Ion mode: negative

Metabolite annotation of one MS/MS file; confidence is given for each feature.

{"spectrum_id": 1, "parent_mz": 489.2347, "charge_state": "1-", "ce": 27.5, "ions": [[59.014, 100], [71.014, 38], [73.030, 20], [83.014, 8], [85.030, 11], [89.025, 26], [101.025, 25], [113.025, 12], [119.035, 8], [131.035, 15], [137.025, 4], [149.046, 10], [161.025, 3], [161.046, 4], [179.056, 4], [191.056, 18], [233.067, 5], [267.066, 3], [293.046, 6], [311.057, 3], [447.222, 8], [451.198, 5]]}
C23H37O11-; most likely C23H38O11 as [M-H]-. No structure assigned.
Fragment ions: 233.067 C9H13O7-; 191.056 C7H11O6-; 179.056 C6H11O6-; 161.046 C6H9O5-; 149.046 C5H9O5-; 131.035 C5H7O4-; 119.035 C4H7O4-; 113.025 C5H5O3-; 101.025 C4H5O3-; 89.025 C3H5O3-; 85.030 C4H5O2-; 83.014 C4H3O2-; 73.030 C3H5O2-; 71.014 C3H3O2-; 59.014 C2H3O2-

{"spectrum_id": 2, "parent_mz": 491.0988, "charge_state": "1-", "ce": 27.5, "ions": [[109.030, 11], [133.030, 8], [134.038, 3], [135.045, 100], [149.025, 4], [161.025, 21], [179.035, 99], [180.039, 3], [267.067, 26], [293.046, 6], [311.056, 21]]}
Ion formula C26H19O10-; adduct and structure open.
Fragment ions: 311.056 C17H11O6-; 293.046 C17H9O5-; 267.067 C16H11O4-; 179.035 C9H7O4-; 161.025 C9H5O3-; 149.025 C8H5O3-; 135.045 C8H7O2-; 133.030 C8H5O2-; 109.030 C6H5O2-

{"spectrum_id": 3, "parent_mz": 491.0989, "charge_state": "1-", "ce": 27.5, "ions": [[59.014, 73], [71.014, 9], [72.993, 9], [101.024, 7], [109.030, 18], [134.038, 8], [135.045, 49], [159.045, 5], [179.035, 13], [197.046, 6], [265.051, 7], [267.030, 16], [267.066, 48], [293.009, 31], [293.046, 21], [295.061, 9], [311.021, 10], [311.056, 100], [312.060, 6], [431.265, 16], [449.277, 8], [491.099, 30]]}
C26H19O10-; most likely C26H20O10 as [M-H]-. No structure assigned.
Fragment ions: 491.099 C26H19O10- precursor; 311.056 C17H11O6-; 295.061 C17H11O5-; 293.046 C17H9O5-; 267.066 C16H11O4-; 265.051 C16H9O4-; 197.046 C9H9O5-; 179.035 C9H7O4-; 159.045 C10H7O2-; 135.045 C8H7O2-; 109.030 C6H5O2-; 101.024 C4H5O3-; 72.993 C2HO3-; 71.014 C3H3O2-; 59.014 C2H3O2-

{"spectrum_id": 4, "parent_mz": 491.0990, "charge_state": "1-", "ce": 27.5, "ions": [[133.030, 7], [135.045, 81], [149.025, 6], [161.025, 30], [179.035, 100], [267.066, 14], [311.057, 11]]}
C26H19O10-; most likely C26H20O10 as [M-H]-. No structure assigned.
Fragment ions: 311.057 C17H11O6-; 267.066 C16H11O4-; 179.035 C9H7O4-; 161.025 C9H5O3-; 149.025 C8H5O3-; 135.045 C8H7O2-; 133.030 C8H5O2-
Candidates for C26H20O10 [M-H]-, with the chance of each: O=C(C=Cc1ccc2c(c1)OC(C(=O)O)C(c1ccc(O)c(O)c1)O2)OC=Cc1ccc(O)c(O)c1: 0.09; O=C(O)C=Cc1ccc2c(c1)OC(c1cc(O)c(O)cc1C=CC(=O)O)C(c1ccc(O)c(O)c1)O2: 0.06; O=C(C=Cc1ccc2c(c1)OC(c1ccc(O)c(O)c1)C(C(=O)O)O2)OC=Cc1ccc(O)c(O)c1: 0.05; O=C(O)C=Cc1ccc(OC2Oc3ccc(C=CC(=O)O)cc3OC2c2ccc(O)c(O)c2)c(O)c1: 0.04; other: 0.76

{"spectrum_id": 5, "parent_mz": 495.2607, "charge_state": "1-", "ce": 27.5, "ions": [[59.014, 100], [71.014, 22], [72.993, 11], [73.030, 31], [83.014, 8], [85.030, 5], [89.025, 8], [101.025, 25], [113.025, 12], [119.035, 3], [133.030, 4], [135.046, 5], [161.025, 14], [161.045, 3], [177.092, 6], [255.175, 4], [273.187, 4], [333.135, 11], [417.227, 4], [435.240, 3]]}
C26H39O9-; most likely C26H40O9 as [M-H]-. No structure assigned. Likely class: Prenol lipids.
Fragment ions: 333.135 C18H21O6-; 273.187 C18H25O2-; 177.092 C11H13O2-; 161.025 C9H5O3-; 135.046 C8H7O2-; 133.030 C8H5O2-; 113.025 C5H5O3-; 101.025 C4H5O3-; 89.025 C3H5O3-; 85.030 C4H5O2-; 83.014 C4H3O2-; 73.030 C3H5O2-; 72.993 C2HO3-; 71.014 C3H3O2-; 59.014 C2H3O2-

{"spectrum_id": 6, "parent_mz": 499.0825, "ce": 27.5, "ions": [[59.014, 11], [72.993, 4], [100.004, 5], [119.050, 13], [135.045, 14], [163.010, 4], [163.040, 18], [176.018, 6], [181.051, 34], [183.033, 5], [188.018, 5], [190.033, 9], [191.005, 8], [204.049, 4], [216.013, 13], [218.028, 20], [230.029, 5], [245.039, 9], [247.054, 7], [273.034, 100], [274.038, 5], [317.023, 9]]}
Not annotated.

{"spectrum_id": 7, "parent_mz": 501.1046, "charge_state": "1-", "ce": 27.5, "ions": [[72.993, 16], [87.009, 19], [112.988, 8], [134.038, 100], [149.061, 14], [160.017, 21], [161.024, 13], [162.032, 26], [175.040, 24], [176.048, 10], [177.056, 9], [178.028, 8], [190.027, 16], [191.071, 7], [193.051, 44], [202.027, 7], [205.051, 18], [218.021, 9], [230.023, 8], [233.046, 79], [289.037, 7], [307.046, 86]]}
Ion formula C24H21O12-; adduct and structure open.
Fragment ions: 307.046 C14H11O8-; 233.046 C12H9O5-; 205.051 C11H9O4-; 193.051 C10H9O4-; 191.071 C11H11O3-; 190.027 C10H6O4-•; 177.056 C10H9O3-; 175.040 C10H7O3-; 162.032 C9H6O3-•; 161.024 C9H5O3-; 149.061 C9H9O2-; 134.038 C8H6O2-•; 112.988 C4HO4-; 87.009 C3H3O3-; 72.993 C2HO3-

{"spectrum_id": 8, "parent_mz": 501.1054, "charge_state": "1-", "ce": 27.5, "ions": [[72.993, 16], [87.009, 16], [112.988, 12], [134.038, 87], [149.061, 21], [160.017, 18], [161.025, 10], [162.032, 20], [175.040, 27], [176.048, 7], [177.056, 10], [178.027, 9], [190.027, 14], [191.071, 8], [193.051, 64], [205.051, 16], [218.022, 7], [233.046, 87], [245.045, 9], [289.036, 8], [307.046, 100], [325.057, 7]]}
Ion formula C24H21O12-; adduct and structure open.
Fragment ions: 325.057 C14H13O9-; 307.046 C14H11O8-; 289.036 C14H9O7-; 245.045 C13H9O5-; 233.046 C12H9O5-; 205.051 C11H9O4-; 193.051 C10H9O4-; 191.071 C11H11O3-; 190.027 C10H6O4-•; 177.056 C10H9O3-; 175.040 C10H7O3-; 162.032 C9H6O3-•; 161.025 C9H5O3-; 149.061 C9H9O2-; 134.038 C8H6O2-•; 112.988 C4HO4-; 87.009 C3H3O3-; 72.993 C2HO3-

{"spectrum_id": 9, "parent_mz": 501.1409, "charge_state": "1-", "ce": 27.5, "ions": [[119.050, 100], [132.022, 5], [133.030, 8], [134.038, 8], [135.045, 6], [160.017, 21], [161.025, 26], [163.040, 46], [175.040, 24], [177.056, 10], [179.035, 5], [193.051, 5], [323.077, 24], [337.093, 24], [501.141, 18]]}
Ion formula C25H25O11-; adduct and structure open.
Fragment ions: 501.141 C25H25O11- precursor; 337.093 C16H17O8-; 323.077 C15H15O8-; 193.051 C10H9O4-; 179.035 C9H7O4-; 177.056 C10H9O3-; 175.040 C10H7O3-; 163.040 C9H7O3-; 161.025 C9H5O3-; 135.045 C8H7O2-; 133.030 C8H5O2-; 119.050 C8H7O-

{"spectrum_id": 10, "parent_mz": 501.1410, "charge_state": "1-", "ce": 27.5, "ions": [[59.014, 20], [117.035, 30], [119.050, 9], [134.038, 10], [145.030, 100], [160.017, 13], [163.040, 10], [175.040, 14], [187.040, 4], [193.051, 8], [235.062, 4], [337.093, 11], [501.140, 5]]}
C25H25O11-; most likely C25H26O11 as [M-H]-. No structure assigned. Likely class: Cinnamic acids and derivatives.
Fragment ions: 501.140 C25H25O11- precursor; 337.093 C16H17O8-; 193.051 C10H9O4-; 187.040 C11H7O3-; 175.040 C10H7O3-; 163.040 C9H7O3-; 145.030 C9H5O2-; 134.038 C8H6O2-•; 119.050 C8H7O-; 117.035 C8H5O-; 59.014 C2H3O2-

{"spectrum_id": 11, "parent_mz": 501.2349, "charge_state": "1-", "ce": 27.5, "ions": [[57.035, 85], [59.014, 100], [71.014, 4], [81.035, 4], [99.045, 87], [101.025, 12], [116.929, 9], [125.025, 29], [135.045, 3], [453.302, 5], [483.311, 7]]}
C24H37O11-; most likely C24H38O11 as [M-H]-. No structure assigned.
Fragment ions: 125.025 C6H5O3-; 101.025 C4H5O3-; 99.045 C5H7O2-; 59.014 C2H3O2-; 57.035 C3H5O-

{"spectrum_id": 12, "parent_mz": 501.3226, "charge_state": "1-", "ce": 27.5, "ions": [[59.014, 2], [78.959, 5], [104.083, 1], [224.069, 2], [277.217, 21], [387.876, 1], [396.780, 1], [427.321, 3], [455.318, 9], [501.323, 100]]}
Ion formula C30H45O6-; adduct and structure open.
Fragment ions: 501.323 C30H45O6- precursor; 455.318 C29H43O4-; 427.321 C28H43O3-; 277.217 C18H29O2-; 59.014 C2H3O2-

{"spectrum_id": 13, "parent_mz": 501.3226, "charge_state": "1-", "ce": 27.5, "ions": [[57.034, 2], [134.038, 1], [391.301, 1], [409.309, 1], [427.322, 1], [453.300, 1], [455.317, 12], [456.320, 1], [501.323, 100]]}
Ion formula C30H45O6-; adduct and structure open.
Fragment ions: 501.323 C30H45O6- precursor; 455.317 C29H43O4-; 453.300 C29H41O4-; 427.322 C28H43O3-; 391.301 C28H39O-; 57.034 C3H5O-

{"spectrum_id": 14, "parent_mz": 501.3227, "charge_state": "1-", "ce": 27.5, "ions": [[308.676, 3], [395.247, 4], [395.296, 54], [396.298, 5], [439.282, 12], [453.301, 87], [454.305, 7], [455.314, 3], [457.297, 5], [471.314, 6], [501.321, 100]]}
Ion formula C30H45O6-; adduct and structure open.
Fragment ions: 501.321 C30H45O6- precursor; 471.314 C29H43O5-; 457.297 C28H41O5-; 453.301 C29H41O4-; 395.296 C27H39O2-

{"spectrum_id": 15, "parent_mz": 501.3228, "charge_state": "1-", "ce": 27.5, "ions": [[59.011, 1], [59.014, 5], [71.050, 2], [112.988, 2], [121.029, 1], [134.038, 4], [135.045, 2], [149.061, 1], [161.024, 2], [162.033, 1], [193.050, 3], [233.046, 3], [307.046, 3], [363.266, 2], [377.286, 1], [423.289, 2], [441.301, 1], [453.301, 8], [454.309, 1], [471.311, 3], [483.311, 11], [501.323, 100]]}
Ion formula C30H45O6-; adduct and structure open.
Fragment ions: 501.323 C30H45O6- precursor; 483.311 C30H43O5-; 454.309 C29H42O4-•; 453.301 C29H41O4-; 441.301 C28H41O4-; 377.286 C27H37O-; 233.046 C12H9O5-; 193.050 C10H9O4-; 161.024 C9H5O3-; 149.061 C9H9O2-; 135.045 C8H7O2-; 134.038 C8H6O2-•; 121.029 C7H5O2-; 112.988 C4HO4-; 71.050 C4H7O-; 59.014 C2H3O2-

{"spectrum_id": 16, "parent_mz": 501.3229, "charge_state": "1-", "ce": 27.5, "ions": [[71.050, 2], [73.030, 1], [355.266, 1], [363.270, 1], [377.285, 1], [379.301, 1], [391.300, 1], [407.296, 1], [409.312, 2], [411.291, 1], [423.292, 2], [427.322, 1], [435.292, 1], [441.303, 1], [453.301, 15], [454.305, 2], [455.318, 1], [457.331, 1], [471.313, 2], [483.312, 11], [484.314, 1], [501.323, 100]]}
Ion formula C30H45O6-; adduct and structure open.
Fragment ions: 501.323 C30H45O6- precursor; 483.312 C30H43O5-; 471.313 C29H43O5-; 453.301 C29H41O4-; 441.303 C28H41O4-; 423.292 C28H39O3-; 409.312 C28H41O2-; 407.296 C28H39O2-; 379.301 C27H39O-; 377.285 C27H37O-; 363.270 C26H35O-; 71.050 C4H7O-

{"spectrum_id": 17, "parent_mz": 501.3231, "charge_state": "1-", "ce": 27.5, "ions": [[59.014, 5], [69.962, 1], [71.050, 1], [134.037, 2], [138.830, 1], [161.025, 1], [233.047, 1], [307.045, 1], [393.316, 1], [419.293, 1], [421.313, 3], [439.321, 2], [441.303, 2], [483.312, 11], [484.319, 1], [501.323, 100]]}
Ion formula C30H45O6-; adduct and structure open. Likely class: Prenol lipids.
Fragment ions: 501.323 C30H45O6- precursor; 484.319 C30H44O5-•; 483.312 C30H43O5-; 441.303 C28H41O4-; 421.313 C29H41O2-; 393.316 C28H41O-; 161.025 C9H5O3-; 134.037 C8H6O2-•; 71.050 C4H7O-; 59.014 C2H3O2-

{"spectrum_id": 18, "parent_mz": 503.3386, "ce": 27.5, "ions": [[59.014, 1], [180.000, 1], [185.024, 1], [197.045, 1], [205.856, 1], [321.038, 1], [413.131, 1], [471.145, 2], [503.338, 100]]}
Unknown.

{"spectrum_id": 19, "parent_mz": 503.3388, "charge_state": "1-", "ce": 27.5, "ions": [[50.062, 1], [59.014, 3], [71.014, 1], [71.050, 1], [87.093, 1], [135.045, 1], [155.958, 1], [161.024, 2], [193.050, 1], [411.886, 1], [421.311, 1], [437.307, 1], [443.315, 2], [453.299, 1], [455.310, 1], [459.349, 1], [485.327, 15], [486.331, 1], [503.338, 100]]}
Ion formula C30H47O6-; adduct and structure open. Likely class: Prenol lipids.
Fragment ions: 503.338 C30H47O6- precursor; 485.327 C30H45O5-; 459.349 C29H47O4-; 437.307 C29H41O3-; 421.311 C29H41O2-; 193.050 C10H9O4-; 161.024 C9H5O3-; 135.045 C8H7O2-; 71.050 C4H7O-; 71.014 C3H3O2-; 59.014 C2H3O2-

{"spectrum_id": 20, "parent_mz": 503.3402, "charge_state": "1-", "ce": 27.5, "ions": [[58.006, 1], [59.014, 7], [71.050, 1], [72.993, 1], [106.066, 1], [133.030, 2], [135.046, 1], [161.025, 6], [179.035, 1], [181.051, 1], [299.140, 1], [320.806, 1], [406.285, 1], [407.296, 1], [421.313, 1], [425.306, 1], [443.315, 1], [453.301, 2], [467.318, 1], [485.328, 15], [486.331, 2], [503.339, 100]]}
C30H47O6-; most likely C30H48O6 as [M-H]-. No structure assigned. Likely class: Prenol lipids.
Fragment ions: 503.339 C30H47O6- precursor; 485.328 C30H45O5-; 467.318 C30H43O4-; 453.301 C29H41O4-; 425.306 C28H41O3-; 421.313 C29H41O2-; 407.296 C28H39O2-; 181.051 C9H9O4-; 161.025 C9H5O3-; 135.046 C8H7O2-; 133.030 C8H5O2-; 72.993 C2HO3-; 71.050 C4H7O-; 59.014 C2H3O2-

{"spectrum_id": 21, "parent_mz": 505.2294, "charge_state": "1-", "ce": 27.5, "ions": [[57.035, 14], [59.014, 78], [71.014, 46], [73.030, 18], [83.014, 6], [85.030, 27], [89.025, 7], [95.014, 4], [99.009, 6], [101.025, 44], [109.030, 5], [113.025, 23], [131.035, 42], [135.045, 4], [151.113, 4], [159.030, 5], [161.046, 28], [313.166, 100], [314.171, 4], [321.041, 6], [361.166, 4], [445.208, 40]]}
C23H37O12-; most likely C21H34O10 as [M+CH3COO]-. No structure assigned. Likely class: Prenol lipids.
Fragment ions: 445.208 C21H33O10-; 313.166 C16H25O6-; 161.046 C6H9O5-; 159.030 C6H7O5-; 131.035 C5H7O4-; 113.025 C5H5O3-; 109.030 C6H5O2-; 101.025 C4H5O3-; 99.009 C4H3O3-; 95.014 C5H3O2-; 89.025 C3H5O3-; 85.030 C4H5O2-; 83.014 C4H3O2-; 73.030 C3H5O2-; 71.014 C3H3O2-; 59.014 C2H3O2-; 57.035 C3H5O-
Candidates for C21H34O10 [M+CH3COO]-, with the chance of each: CC1(C)C2CC=C(COC3OC(COC4OC(CO)C(O)C4O)C(O)C(O)C3O)C1C2: 0.20; CC1(C)C2C=C(COC3OC(COC4OCC(O)(CO)C4O)C(O)C(O)C3O)CC1C2: 0.17; C=C1C(OC2OC(COC3OCC(O)(CO)C3O)C(O)C(O)C2O)CC2CC1C2(C)C: 0.15; CC1(C)C2CC=C(COC3OC(COC4OCC(O)C(O)C4O)C(O)C(O)C3O)C1C2: 0.11; CC1(C)C2CC=C(COC3OC(COC4OCC(O)(CO)C4O)C(O)C(O)C3O)C1C2: 0.05; other: 0.32

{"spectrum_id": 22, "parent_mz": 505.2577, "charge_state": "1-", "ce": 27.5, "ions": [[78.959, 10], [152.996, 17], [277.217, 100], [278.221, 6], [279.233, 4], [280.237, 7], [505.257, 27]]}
Lipid: LPG 18:3 (C24H43O9P, [M-H]-).
Fragment ions: 505.257 C24H42O9P- precursor; 277.217 C18H29O2-; 152.996 C3H6O5P-; 78.959 O3P-

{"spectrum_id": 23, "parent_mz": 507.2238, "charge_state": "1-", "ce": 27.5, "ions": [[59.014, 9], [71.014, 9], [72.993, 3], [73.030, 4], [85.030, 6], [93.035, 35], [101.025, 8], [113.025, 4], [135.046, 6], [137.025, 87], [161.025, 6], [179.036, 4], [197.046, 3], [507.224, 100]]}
Ion formula C26H35O10-; adduct and structure open.
Fragment ions: 507.224 C26H35O10- precursor; 179.036 C9H7O4-; 161.025 C9H5O3-; 137.025 C7H5O3-; 135.046 C8H7O2-; 113.025 C5H5O3-; 101.025 C4H5O3-; 93.035 C6H5O-; 85.030 C4H5O2-; 73.030 C3H5O2-; 71.014 C3H3O2-; 59.014 C2H3O2-

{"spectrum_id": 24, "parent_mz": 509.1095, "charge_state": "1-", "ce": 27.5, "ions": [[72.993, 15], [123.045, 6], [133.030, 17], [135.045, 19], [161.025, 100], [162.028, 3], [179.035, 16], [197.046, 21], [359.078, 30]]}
C26H21O11-; most likely C26H22O11 as [M-H]-. No structure assigned.
Fragment ions: 359.078 C18H15O8-; 197.046 C9H9O5-; 179.035 C9H7O4-; 161.025 C9H5O3-; 135.045 C8H7O2-; 133.030 C8H5O2-; 123.045 C7H7O2-; 72.993 C2HO3-

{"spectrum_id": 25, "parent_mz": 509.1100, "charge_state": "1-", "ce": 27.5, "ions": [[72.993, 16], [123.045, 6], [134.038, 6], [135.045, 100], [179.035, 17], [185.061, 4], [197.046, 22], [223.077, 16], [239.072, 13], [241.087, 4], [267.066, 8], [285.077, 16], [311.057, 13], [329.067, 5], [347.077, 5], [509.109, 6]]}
Ion formula probably C26H21O11-.
Fragment ions: 509.109 C26H21O11- precursor; 347.077 C17H15O8-; 329.067 C17H13O7-; 311.057 C17H11O6-; 285.077 C16H13O5-; 267.066 C16H11O4-; 241.087 C15H13O3-; 239.072 C15H11O3-; 223.077 C15H11O2-; 197.046 C9H9O5-; 179.035 C9H7O4-; 135.045 C8H7O2-; 123.045 C7H7O2-; 72.993 C2HO3-
Candidates for C26H22O11 [M-H]-, with the chance of each: O=C(C=Cc1ccc(O)c2c1C(c1ccc(O)c(O)c1)C(O)O2)OC(Cc1ccc(O)c(O)c1)C(=O)O: 0.10; other: 0.90
